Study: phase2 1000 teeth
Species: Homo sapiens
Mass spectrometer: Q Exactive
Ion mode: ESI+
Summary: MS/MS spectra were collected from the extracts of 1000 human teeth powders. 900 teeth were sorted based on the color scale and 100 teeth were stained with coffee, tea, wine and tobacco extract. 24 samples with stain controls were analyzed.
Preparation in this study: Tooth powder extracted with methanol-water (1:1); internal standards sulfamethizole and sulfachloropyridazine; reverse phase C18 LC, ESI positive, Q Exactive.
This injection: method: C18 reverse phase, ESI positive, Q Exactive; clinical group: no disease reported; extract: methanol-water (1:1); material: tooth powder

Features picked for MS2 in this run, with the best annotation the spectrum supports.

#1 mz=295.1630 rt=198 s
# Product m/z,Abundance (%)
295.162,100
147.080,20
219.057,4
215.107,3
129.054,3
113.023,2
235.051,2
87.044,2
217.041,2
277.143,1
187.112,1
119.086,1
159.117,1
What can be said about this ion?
Composition C13H24N2NaO4+; not identified further. Another ion of the same compound would help confirm this. (p = 0.94).
Peak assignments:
295.162 C13H24N2NaO4+ (precursor)
147.080 C10H11O+
129.054 C6H9O3+
113.023 C5H5O3+
87.044 C4H7O2+

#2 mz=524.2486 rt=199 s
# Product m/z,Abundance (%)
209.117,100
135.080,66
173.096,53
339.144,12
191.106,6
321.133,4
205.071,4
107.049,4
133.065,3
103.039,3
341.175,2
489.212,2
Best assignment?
C26H38NO10+; most likely C26H34O10 as [M+NH4]+. No structure assigned. Likely class: Benzene and substituted derivatives. (p = 0.97).
Peak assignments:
339.144 C17H23O7+
321.133 C17H21O6+
209.117 C12H17O3+
205.071 C8H13O6+
191.106 C12H15O2+
173.096 C12H13O+
135.080 C9H11O+

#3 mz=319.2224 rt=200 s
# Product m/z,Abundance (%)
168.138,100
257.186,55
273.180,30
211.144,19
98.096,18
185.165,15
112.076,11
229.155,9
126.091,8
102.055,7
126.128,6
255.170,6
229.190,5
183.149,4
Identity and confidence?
C15H31N2O5+; most likely C15H30N2O5 as [M+H]+. No structure assigned. Likely class: Carboxylic acids and derivatives. (p = 0.95).
Peak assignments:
273.180 C13H25N2O4+
257.186 C13H25N2O3+
255.170 C13H23N2O3+
229.190 C12H25N2O2+
229.155 C11H21N2O3+
185.165 C10H21N2O+
183.149 C10H19N2O+
168.138 C10H18NO+
126.128 C8H16N+
126.091 C7H12NO+
112.076 C6H10NO+
102.055 C4H8NO2+
98.096 C6H12N+

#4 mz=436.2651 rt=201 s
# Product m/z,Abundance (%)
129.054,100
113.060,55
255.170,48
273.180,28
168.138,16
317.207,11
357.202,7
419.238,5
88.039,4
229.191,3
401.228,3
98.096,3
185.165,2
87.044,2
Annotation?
Composition C19H38N3O8+; not identified further. (p = 0.99).
Peak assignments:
419.238 C19H35N2O8+
357.202 C17H29N2O6+
317.207 C15H29N2O5+
273.180 C13H25N2O4+
255.170 C13H23N2O3+
168.138 C10H18NO+
129.054 C6H9O3+
113.060 C6H9O2+
88.039 C3H6NO2+

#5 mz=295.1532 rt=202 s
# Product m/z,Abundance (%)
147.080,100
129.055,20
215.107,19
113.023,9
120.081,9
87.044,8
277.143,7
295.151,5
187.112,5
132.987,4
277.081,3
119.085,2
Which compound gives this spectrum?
C16H23O5+; most likely C16H22O5 as [M+H]+. No structure assigned. (p = 0.86).
Peak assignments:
295.151 C16H23O5+ (precursor)
277.143 C16H21O4+
215.107 C14H15O2+
187.112 C13H15O+
147.080 C10H11O+
129.055 C6H9O3+
113.023 C5H5O3+
87.044 C4H7O2+

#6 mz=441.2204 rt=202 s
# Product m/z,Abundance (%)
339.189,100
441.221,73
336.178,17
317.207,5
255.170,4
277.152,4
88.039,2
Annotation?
C19H34N2NaO8+; most likely C19H34N2O8 as [M+Na]+. No structure assigned. (p = 0.96).
Peak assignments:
441.221 C19H34N2NaO8+ (precursor)
339.189 C15H28N2NaO5+
336.178 C16H27NNaO5+
317.207 C15H29N2O5+
255.170 C13H23N2O3+

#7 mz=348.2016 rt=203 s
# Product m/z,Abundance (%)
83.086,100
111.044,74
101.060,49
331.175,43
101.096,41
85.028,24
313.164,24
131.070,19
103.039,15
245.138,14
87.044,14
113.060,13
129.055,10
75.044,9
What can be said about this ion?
C16H30NO7+; most likely C16H26O7 as [M+NH4]+. No structure assigned. (p = 0.92).
Peak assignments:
331.175 C16H27O7+
313.164 C16H25O6+
245.138 C12H21O5+
131.070 C6H11O3+
129.055 C6H9O3+
113.060 C6H9O2+
111.044 C6H7O2+
103.039 C4H7O3+
101.096 C6H13O+
101.060 C5H9O2+
87.044 C4H7O2+
85.028 C4H5O2+
83.086 C6H11+
75.044 C3H7O2+

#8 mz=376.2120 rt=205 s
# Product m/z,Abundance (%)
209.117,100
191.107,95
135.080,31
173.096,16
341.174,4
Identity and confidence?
Composition C21H30NO5+; not identified further. Likely class: Benzene and substituted derivatives. (p = 1.00).
Peak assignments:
341.174 C21H25O4+
209.117 C12H17O3+
191.107 C12H15O2+
173.096 C12H13O+
135.080 C9H11O+

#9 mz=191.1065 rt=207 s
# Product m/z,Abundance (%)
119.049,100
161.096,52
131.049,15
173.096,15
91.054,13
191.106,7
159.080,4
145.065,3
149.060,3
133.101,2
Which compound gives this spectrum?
Composition C12H15O2+; not identified further. May be an in-source fragment. (p = 1.00).
Peak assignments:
191.106 C12H15O2+ (precursor)
173.096 C12H13O+
161.096 C11H13O+
159.080 C11H11O+
131.049 C9H7O+
119.049 C8H7O+
91.054 C7H7+

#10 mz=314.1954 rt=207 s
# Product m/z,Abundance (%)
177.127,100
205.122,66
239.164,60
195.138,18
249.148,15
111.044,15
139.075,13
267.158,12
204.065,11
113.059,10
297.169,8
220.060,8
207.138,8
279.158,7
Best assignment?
Ion formula probably C16H28NO5+. (p = 0.85).
Peak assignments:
297.169 C16H25O5+
279.158 C16H23O4+
267.158 C15H23O4+
249.148 C15H21O3+
239.164 C14H23O3+
207.138 C13H19O2+
205.122 C13H17O2+
195.138 C12H19O2+
177.127 C12H17O+
139.075 C8H11O2+
113.059 C6H9O2+
111.044 C6H7O2+

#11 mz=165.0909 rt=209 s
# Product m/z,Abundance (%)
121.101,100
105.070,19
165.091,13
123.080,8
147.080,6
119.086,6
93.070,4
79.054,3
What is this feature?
Composition C10H13O2+; not identified further. Likely class: Benzene and substituted derivatives. (p = 1.00).
Peak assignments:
165.091 C10H13O2+ (precursor)
147.080 C10H11O+
123.080 C8H11O+
121.101 C9H13+
119.086 C9H11+
105.070 C8H9+

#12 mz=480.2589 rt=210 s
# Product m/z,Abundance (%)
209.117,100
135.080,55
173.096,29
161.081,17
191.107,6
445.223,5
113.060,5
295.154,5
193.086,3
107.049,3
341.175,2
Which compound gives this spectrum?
C25H38NO8+; most likely C25H34O8 as [M+NH4]+. No structure assigned. Likely class: Benzene and substituted derivatives. (p = 0.99).
Peak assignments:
445.223 C25H33O7+
295.154 C16H23O5+
209.117 C12H17O3+
191.107 C12H15O2+
173.096 C12H13O+
161.081 C7H13O4+
135.080 C9H11O+
113.060 C6H9O2+
